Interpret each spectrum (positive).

dict(id=1, charge="1+", precursor_mz=228.1967, collision_energy=30, mz=np.array([55.055, 67.055, 69.070, 81.070, 83.086, 93.070, 95.086, 97.065, 97.101, 109.102, 111.081, 119.086, 133.102, 141.001, 175.149, 193.160, 211.170, 228.198]), intensity=np.array([0.10, 0.22, 0.19, 0.35, 0.44, 0.07, 1.00, 0.08, 0.27, 0.71, 0.08, 0.10, 0.17, 0.23, 0.76, 0.43, 0.09, 0.09]), annotation=["C4H7+", "C5H7+", "C5H9+", "C6H9+", "C6H11+", "C7H9+", "C7H11+", "C6H9O+", "C7H13+", "C8H13+", "C7H11O+", "C9H11+", "C10H13+ (loss of C3H13NO2)", "", "C13H19+ (loss of 2 H2O + NH3)", "C13H21O+ (loss of H2O + NH3)", "C13H23O2+ (loss of NH3)", "C13H26NO2+ (precursor)"])
Interpretation: Composition C13H26NO2+; not identified further. Class: Fatty Acyls. Estimated probability 1.00. Retention time: 14.7 min.

dict(id=2, charge="1+", precursor_mz=102.1280, collision_energy=30, mz=np.array([58.066, 60.081, 72.081, 74.061, 74.097, 102.128]), intensity=np.array([0.07, 0.12, 0.02, 0.02, 0.16, 1.00]), annotation=["C3H8N+ (loss of C3H8)", "C3H10N+ (loss of C3H6)", "C4H10N+ (loss of C2H6)", "", "C4H12N+ (loss of C2H4)", "C6H16N+ (precursor)"])
Interpretation: Composition C6H16N+; not identified further. Class: Organonitrogen compounds. Estimated probability 1.00. Retention time: 14.6 min.

dict(id=3, charge="1+", precursor_mz=226.1812, collision_energy=30, mz=np.array([67.055, 69.070, 79.054, 81.070, 83.086, 93.070, 95.086, 97.065, 97.101, 107.086, 121.102, 131.086, 163.149, 173.133, 180.175, 191.144, 209.155, 226.181]), intensity=np.array([0.15, 0.10, 0.11, 0.91, 0.32, 0.17, 0.72, 0.13, 0.09, 0.41, 0.28, 0.17, 0.45, 1.00, 0.42, 0.18, 0.36, 0.77]), annotation=["C5H7+", "C5H9+", "C6H7+", "C6H9+", "C6H11+", "C7H9+", "C7H11+", "C6H9O+", "C7H13+", "C8H11+", "C9H13+", "C10H11+ (loss of C3H13NO2)", "C12H19+ (loss of CH5NO2)", "C13H17+ (loss of 2 H2O + NH3)", "C12H22N+ (loss of CH2O2)", "C13H19O+ (loss of H2O + NH3)", "C13H21O2+ (loss of NH3)", "C13H24NO2+ (precursor)"])
Interpretation: Composition C13H24NO2+; not identified further. Estimated probability 0.98. Retention time: 14.7 min.

dict(id=4, charge="1+", precursor_mz=219.0483, collision_energy=30, mz=np.array([53.039, 95.049, 105.045, 141.001, 219.048]), intensity=np.array([0.17, 0.72, 0.22, 0.99, 1.00]), annotation=["C4H5+", "C6H7O+", "", "C6H5O2S+ (loss of C6H6)", "C12H11O2S+ (precursor)"])
Interpretation: Composition C12H11O2S+; not identified further. Class: Benzene and substituted derivatives. Estimated probability 1.00. Retention time: 14.7 min.

dict(id=5, charge="1+", precursor_mz=170.0969, collision_energy=30, mz=np.array([92.050, 93.058, 153.092, 170.097]), intensity=np.array([0.03, 0.02, 0.03, 1.00]), annotation=["C6H6N+ (loss of C6H6)", "C6H7N+•", "", "C12H12N+ (precursor)"])
Interpretation: Composition C12H12N+; not identified further. Estimated probability 1.00. Retention time: 14.7 min.

dict(id=6, charge="1+", precursor_mz=228.1968, collision_energy=30, mz=np.array([55.055, 67.055, 69.070, 71.049, 81.070, 83.086, 93.070, 95.086, 97.102, 109.102, 119.086, 133.102, 137.096, 141.001, 175.148, 193.159, 211.170, 228.199]), intensity=np.array([0.13, 0.33, 0.29, 0.10, 0.58, 0.52, 0.12, 1.00, 0.40, 0.71, 0.11, 0.27, 0.09, 0.39, 0.68, 0.46, 0.13, 0.16]), annotation=["C4H7+", "C5H7+", "C5H9+", "C4H7O+", "C6H9+", "C6H11+", "C7H9+", "C7H11+", "C7H13+", "C8H13+", "C9H11+", "C10H13+ (loss of C3H13NO2)", "", "", "C13H19+ (loss of 2 H2O + NH3)", "C13H21O+ (loss of H2O + NH3)", "C13H23O2+ (loss of NH3)", ""])
Interpretation: Composition C13H26NO2+; not identified further. Estimated probability 1.00. Retention time: 14.7 min.

dict(id=7, charge="1+", precursor_mz=226.1811, collision_energy=30, mz=np.array([67.054, 69.070, 79.054, 81.070, 83.086, 93.070, 95.086, 97.101, 107.086, 121.102, 131.086, 149.133, 163.149, 173.133, 180.175, 191.144, 209.155, 226.181]), intensity=np.array([0.14, 0.18, 0.13, 0.79, 0.18, 0.17, 0.88, 0.12, 0.67, 0.21, 0.32, 0.18, 0.50, 0.88, 0.34, 0.35, 0.35, 1.00]), annotation=["C5H7+", "C5H9+", "C6H7+", "C6H9+", "C6H11+", "C7H9+", "C7H11+", "C7H13+", "C8H11+", "C9H13+", "C10H11+ (loss of C3H13NO2)", "C11H17+ (loss of C2H7NO2)", "C12H19+ (loss of CH5NO2)", "C13H17+ (loss of 2 H2O + NH3)", "C12H22N+ (loss of CH2O2)", "C13H19O+ (loss of H2O + NH3)", "C13H21O2+ (loss of NH3)", "C13H24NO2+ (precursor)"])
Interpretation: Composition C13H24NO2+; not identified further. Estimated probability 0.99. Retention time: 14.7 min.

dict(id=8, charge="1+", precursor_mz=228.1967, collision_energy=30, mz=np.array([55.055, 67.055, 69.070, 81.070, 83.086, 95.086, 97.101, 109.102, 111.081, 119.086, 133.101, 137.096, 141.001, 170.027, 172.044, 175.149, 193.159, 228.196]), intensity=np.array([0.12, 0.29, 0.24, 0.41, 0.61, 1.00, 0.31, 0.68, 0.13, 0.10, 0.28, 0.10, 0.23, 0.11, 0.08, 0.78, 0.43, 0.08]), annotation=["C4H7+", "C5H7+", "C5H9+", "C6H9+", "C6H11+", "C7H11+", "C7H13+", "C8H13+", "C7H11O+", "C9H11+", "C10H13+ (loss of C3H13NO2)", "", "", "", "", "C13H19+ (loss of 2 H2O + NH3)", "C13H21O+ (loss of H2O + NH3)", "C13H26NO2+ (precursor)"])
Interpretation: Composition C13H26NO2+; not identified further. Estimated probability 1.00. Retention time: 14.6 min.

dict(id=9, charge="1+", precursor_mz=228.1968, collision_energy=30, mz=np.array([55.055, 67.055, 69.070, 81.070, 83.086, 95.086, 97.102, 109.101, 119.086, 133.101, 141.001, 147.117, 151.148, 172.043, 175.149, 193.160, 211.170, 228.196]), intensity=np.array([0.21, 0.34, 0.08, 0.44, 0.48, 1.00, 0.43, 0.67, 0.12, 0.23, 0.38, 0.10, 0.09, 0.13, 0.85, 0.51, 0.13, 0.13]), annotation=["C4H7+", "C5H7+", "C5H9+", "C6H9+", "C6H11+", "C7H11+", "C7H13+", "C8H13+", "C9H11+", "C10H13+ (loss of C3H13NO2)", "", "C11H15+ (loss of C2H11NO2)", "C11H19+ (loss of C2H7NO2)", "", "C13H19+ (loss of 2 H2O + NH3)", "C13H21O+ (loss of H2O + NH3)", "C13H23O2+ (loss of NH3)", "C13H26NO2+ (precursor)"])
Interpretation: Composition C13H26NO2+; not identified further. Estimated probability 1.00. Retention time: 14.6 min.

dict(id=10, charge="1+", precursor_mz=115.1234, collision_energy=30, mz=np.array([55.055, 72.081, 78.008]), intensity=np.array([0.14, 1.00, 0.09]), annotation=["C4H7+ (loss of C2H8N2)", "C4H10N+ (loss of C2H5N)", ""])
Interpretation: Composition C6H15N2+; not identified further. Estimated probability 1.00. Retention time: 14.6 min.

dict(id=11, charge="1+", precursor_mz=228.1967, collision_energy=30, mz=np.array([55.055, 67.055, 69.070, 81.070, 83.086, 93.070, 95.086, 97.101, 109.101, 111.081, 119.086, 133.102, 141.001, 147.117, 151.149, 175.149, 193.159, 228.197]), intensity=np.array([0.22, 0.29, 0.18, 0.45, 0.51, 0.10, 1.00, 0.30, 0.64, 0.10, 0.20, 0.09, 0.22, 0.09, 0.17, 0.66, 0.47, 0.17]), annotation=["C4H7+", "C5H7+", "C5H9+", "C6H9+", "C6H11+", "C7H9+", "C7H11+", "C7H13+", "C8H13+", "C7H11O+", "C9H11+", "C10H13+ (loss of C3H13NO2)", "", "C11H15+ (loss of C2H11NO2)", "C11H19+ (loss of C2H7NO2)", "C13H19+ (loss of 2 H2O + NH3)", "C13H21O+ (loss of H2O + NH3)", "C13H26NO2+ (precursor)"])
Interpretation: Composition C13H26NO2+; not identified further. Estimated probability 1.00. Retention time: 14.8 min.

dict(id=12, charge="1+", precursor_mz=170.0970, collision_energy=30, mz=np.array([92.050, 93.058, 95.050, 141.001, 153.092, 170.097]), intensity=np.array([0.04, 0.02, 0.01, 0.02, 0.02, 1.00]), annotation=["C6H6N+ (loss of C6H6)", "C6H7N+•", "", "", "", "C12H12N+ (precursor)"])
Interpretation: Composition C12H12N+; not identified further. Class: Benzene and substituted derivatives. Estimated probability 1.00. Retention time: 14.7 min.

dict(id=13, charge="1+", precursor_mz=170.0969, collision_energy=30, mz=np.array([92.050, 93.058, 95.049, 153.092, 170.097]), intensity=np.array([0.06, 0.02, 0.01, 0.03, 1.00]), annotation=["C6H6N+ (loss of C6H6)", "C6H7N+•", "", "", "C12H12N+ (precursor)"])
Interpretation: Composition C12H12N+; not identified further. Class: Benzene and substituted derivatives. Estimated probability 1.00. Retention time: 14.6 min.

dict(id=14, charge="1+", precursor_mz=102.1281, collision_energy=30, mz=np.array([58.066, 60.081, 72.081, 74.097, 102.128]), intensity=np.array([0.05, 0.13, 0.02, 0.17, 1.00]), annotation=["C3H8N+ (loss of C3H8)", "C3H10N+ (loss of C3H6)", "C4H10N+ (loss of C2H6)", "C4H12N+ (loss of C2H4)", "C6H16N+ (precursor)"])
Interpretation: Composition C6H16N+; not identified further. Class: Organonitrogen compounds. Estimated probability 1.00. Retention time: 14.7 min.

dict(id=15, charge="1+", precursor_mz=219.0483, collision_energy=30, mz=np.array([53.039, 77.039, 95.049, 105.045, 141.001, 219.048]), intensity=np.array([0.14, 0.04, 0.56, 0.22, 0.89, 1.00]), annotation=["C4H5+", "C6H5+", "C6H7O+", "", "C6H5O2S+ (loss of C6H6)", "C12H11O2S+ (precursor)"])
Interpretation: Likely formula C12H10O2S ([M+H]+, ion C12H11O2S+). Class: Benzene and substituted derivatives. Estimated probability 1.00. Retention time: 14.7 min.
Structure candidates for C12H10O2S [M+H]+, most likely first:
Diphenylsulfone, O=S(=O)(c1ccccc1)c1ccccc1 (0.47)
other (0.53)

dict(id=16, charge="1+", precursor_mz=102.1280, collision_energy=30, mz=np.array([58.066, 60.081, 72.081, 74.060, 74.097, 102.128]), intensity=np.array([0.05, 0.09, 0.02, 0.03, 0.16, 1.00]), annotation=["C3H8N+ (loss of C3H8)", "C3H10N+ (loss of C3H6)", "C4H10N+ (loss of C2H6)", "", "C4H12N+ (loss of C2H4)", "C6H16N+ (precursor)"])
Interpretation: Composition C6H16N+; not identified further. Class: Organonitrogen compounds. Estimated probability 1.00. Retention time: 14.6 min.

dict(id=17, charge="1+", precursor_mz=219.0480, collision_energy=30, mz=np.array([53.039, 77.039, 95.049, 105.045, 141.001, 219.048]), intensity=np.array([0.18, 0.04, 0.69, 0.25, 1.00, 0.99]), annotation=["C4H5+", "C6H5+", "C6H7O+", "", "C6H5O2S+ (loss of C6H6)", "C12H11O2S+ (precursor)"])
Interpretation: Composition C12H11O2S+; not identified further. Class: Benzene and substituted derivatives. Estimated probability 1.00. Retention time: 14.6 min.

dict(id=18, charge="1+", precursor_mz=431.3856, collision_energy=30, mz=np.array([69.070, 81.070, 83.086, 93.070, 95.086, 107.086, 109.102, 163.149, 173.133, 175.148, 200.127, 228.197]), intensity=np.array([0.21, 0.94, 0.45, 0.22, 1.00, 0.39, 0.31, 0.98, 0.37, 0.40, 0.42, 0.48]), annotation=["C5H9+", "C6H9+", "C6H11+", "C7H9+", "C7H11+", "C8H11+", "C8H13+", "C12H19+", "C13H17+", "C13H19+", "", "C13H26NO2+"])
Interpretation: Formula only (level 4): ion C24H51N2O4+; adduct uncertain. Retention time: 14.6 min.

dict(id=19, charge="1+", precursor_mz=111.0920, collision_energy=30, mz=np.array([70.065, 91.098, 102.938, 111.092]), intensity=np.array([0.22, 0.01, 0.01, 1.00]), annotation=["C4H8N+ (loss of C2H3N)", "", "", "C6H11N2+ (precursor)"])
Interpretation: Composition C6H11N2+; not identified further. Estimated probability 0.99. Retention time: 14.6 min.

dict(id=20, charge="1+", precursor_mz=236.0747, collision_energy=30, mz=np.array([95.049, 141.001, 142.026, 178.137, 219.048]), intensity=np.array([0.07, 0.27, 0.06, 0.06, 1.00]), annotation=["C6H7O+", "C6H5O2S+ (piece *S(=O)(=O)c1ccccc1)", "", "", "C12H11O2S+ (loss of NH3)"])
Interpretation: Diphenylsulfone, O=S(=O)(c1ccccc1)c1ccccc1; C12H10O2S, [M+NH4]+. No standard was run. Class: Benzene and substituted derivatives. Estimated probability 0.95. Retention time: 14.6 min.
Structure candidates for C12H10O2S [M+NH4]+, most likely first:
Diphenylsulfone, O=S(=O)(c1ccccc1)c1ccccc1 (0.95)
other (0.05)

dict(id=21, charge="1+", precursor_mz=226.1810, collision_energy=30, mz=np.array([67.054, 69.070, 79.054, 81.070, 83.086, 93.070, 95.086, 107.086, 121.101, 131.086, 149.133, 152.199, 163.148, 173.133, 180.175, 191.143, 209.154, 226.181]), intensity=np.array([0.31, 0.13, 0.11, 0.64, 0.15, 0.12, 0.62, 0.47, 0.13, 0.35, 0.16, 0.09, 0.38, 1.00, 0.13, 0.17, 0.40, 0.68]), annotation=["C5H7+", "C5H9+", "C6H7+", "C6H9+", "C6H11+", "C7H9+", "C7H11+", "C8H11+", "C9H13+", "C10H11+ (loss of C3H13NO2)", "C11H17+ (loss of C2H7NO2)", "", "C12H19+ (loss of CH5NO2)", "C13H17+ (loss of 2 H2O + NH3)", "C12H22N+ (loss of CH2O2)", "C13H19O+ (loss of H2O + NH3)", "C13H21O2+ (loss of NH3)", "C13H24NO2+ (precursor)"])
Interpretation: Composition C13H24NO2+; not identified further. Estimated probability 0.99. Retention time: 14.6 min.

dict(id=22, charge="1+", precursor_mz=236.0749, collision_energy=30, mz=np.array([64.990, 79.956, 95.049, 141.001, 162.923, 200.103, 219.048]), intensity=np.array([0.06, 0.06, 0.06, 0.21, 0.07, 0.09, 1.00]), annotation=["", "", "C6H7O+", "C6H5O2S+ (piece *S(=O)(=O)c1ccccc1)", "", "", "C12H11O2S+ (loss of NH3)"])
Interpretation: Diphenylsulfone, O=S(=O)(c1ccccc1)c1ccccc1; C12H10O2S, [M+NH4]+. No standard was run. Class: Benzene and substituted derivatives. Estimated probability 0.94. Retention time: 14.5 min.
Structure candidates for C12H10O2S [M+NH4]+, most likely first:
Diphenylsulfone, O=S(=O)(c1ccccc1)c1ccccc1 (0.94)
other (0.06)

dict(id=23, charge="1+", precursor_mz=236.0747, collision_energy=30, mz=np.array([95.049, 111.016, 141.001, 200.119, 219.048]), intensity=np.array([0.06, 0.06, 0.25, 0.09, 1.00]), annotation=["C6H7O+", "", "C6H5O2S+ (piece *S(=O)(=O)c1ccccc1)", "", "C12H11O2S+ (loss of NH3)"])
Interpretation: Diphenylsulfone, O=S(=O)(c1ccccc1)c1ccccc1; C12H10O2S, [M+NH4]+. No standard was run. Class: Benzene and substituted derivatives. Estimated probability 0.95. Retention time: 14.6 min.
Structure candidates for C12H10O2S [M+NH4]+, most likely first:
Diphenylsulfone, O=S(=O)(c1ccccc1)c1ccccc1 (0.95)
other (0.05)

dict(id=24, charge="1+", precursor_mz=226.1809, collision_energy=30, mz=np.array([67.054, 69.070, 79.055, 81.070, 83.086, 93.070, 95.086, 97.101, 107.086, 121.102, 131.086, 147.118, 163.149, 173.133, 180.176, 191.144, 209.155, 226.182]), intensity=np.array([0.10, 0.18, 0.15, 0.87, 0.16, 0.19, 0.64, 0.14, 0.55, 0.17, 0.20, 0.12, 0.21, 1.00, 0.18, 0.12, 0.40, 0.80]), annotation=["C5H7+", "C5H9+", "C6H7+", "C6H9+", "C6H11+", "C7H9+", "C7H11+", "C7H13+", "C8H11+", "C9H13+", "C10H11+ (loss of C3H13NO2)", "C11H15+ (loss of C2H9NO2)", "C12H19+ (loss of CH5NO2)", "C13H17+ (loss of 2 H2O + NH3)", "", "C13H19O+ (loss of H2O + NH3)", "C13H21O2+ (loss of NH3)", "C13H24NO2+ (precursor)"])
Interpretation: Composition C13H24NO2+; not identified further. Estimated probability 0.98. Retention time: 14.6 min.

dict(id=25, charge="1+", precursor_mz=113.1076, collision_energy=30, mz=np.array([70.065, 96.081, 100.984, 113.107]), intensity=np.array([1.00, 0.92, 0.09, 0.56]), annotation=["C4H8N+ (loss of C2H5N)", "C6H10N+ (loss of NH3)", "", "C6H13N2+ (precursor)"])
Interpretation: Composition C6H13N2+; not identified further. Estimated probability 0.99. Retention time: 14.6 min.

dict(id=26, charge="1+", precursor_mz=219.0481, collision_energy=30, mz=np.array([53.039, 77.039, 89.060, 95.049, 105.045, 141.001, 219.048]), intensity=np.array([0.16, 0.04, 0.04, 0.73, 0.24, 0.87, 1.00]), annotation=["C4H5+", "C6H5+", "", "C6H7O+", "", "C6H5O2S+ (loss of C6H6)", "C12H11O2S+ (precursor)"])
Interpretation: Composition C12H11O2S+; not identified further. Class: Benzene and substituted derivatives. Estimated probability 1.00. Retention time: 14.6 min.

dict(id=27, charge="1+", precursor_mz=113.1076, collision_energy=30, mz=np.array([57.079, 70.065, 76.059, 77.919, 96.081, 113.107]), intensity=np.array([0.08, 1.00, 0.08, 0.07, 0.76, 0.30]), annotation=["", "C4H8N+ (loss of C2H5N)", "", "", "C6H10N+ (loss of NH3)", "C6H13N2+ (precursor)"])
Interpretation: Likely formula C6H12N2 ([M+H]+, ion C6H13N2+). Estimated probability 0.88. Retention time: 14.6 min.

dict(id=28, charge="1+", precursor_mz=102.1280, collision_energy=30, mz=np.array([52.988, 58.066, 60.081, 65.995, 74.060, 74.097, 102.128]), intensity=np.array([0.01, 0.07, 0.07, 0.01, 0.02, 0.18, 1.00]), annotation=["", "C3H8N+ (loss of C3H8)", "C3H10N+ (loss of C3H6)", "", "", "C4H12N+ (loss of C2H4)", "C6H16N+ (precursor)"])
Interpretation: Likely formula C6H15N ([M+H]+, ion C6H16N+). Class: Organonitrogen compounds. Estimated probability 0.94. Retention time: 14.7 min.
Structure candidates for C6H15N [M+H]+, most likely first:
Dipropylamine, CCCNCCC (0.39)
Triethylamine, CCN(CC)CC (0.07)
other (0.54)

dict(id=29, charge="1+", precursor_mz=431.3857, collision_energy=30, mz=np.array([76.047, 81.070, 83.086, 95.086, 107.085, 114.092, 149.133, 163.148, 173.133, 175.149, 197.145, 228.196, 304.176, 346.417]), intensity=np.array([0.17, 1.00, 0.59, 0.81, 0.21, 0.17, 0.20, 0.31, 0.24, 0.34, 0.50, 0.32, 0.19, 0.16]), annotation=["", "C6H9+", "C6H11+", "C7H11+", "C8H11+", "C6H12NO+", "C11H17+", "C12H19+", "C13H17+", "C13H19+", "", "C13H26NO2+", "", ""])
Interpretation: Precursor ion composition C24H51N2O4+; no structure assigned. Retention time: 14.6 min.

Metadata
Sample origin: Homo sapiens
MS platform: Thermo Q Exactive Plus Orbitrap
Time: time point 20
Method: HILIC, positive mode
Material: jejunum lumen supernatant
Sample: factor: Time point 20
Study: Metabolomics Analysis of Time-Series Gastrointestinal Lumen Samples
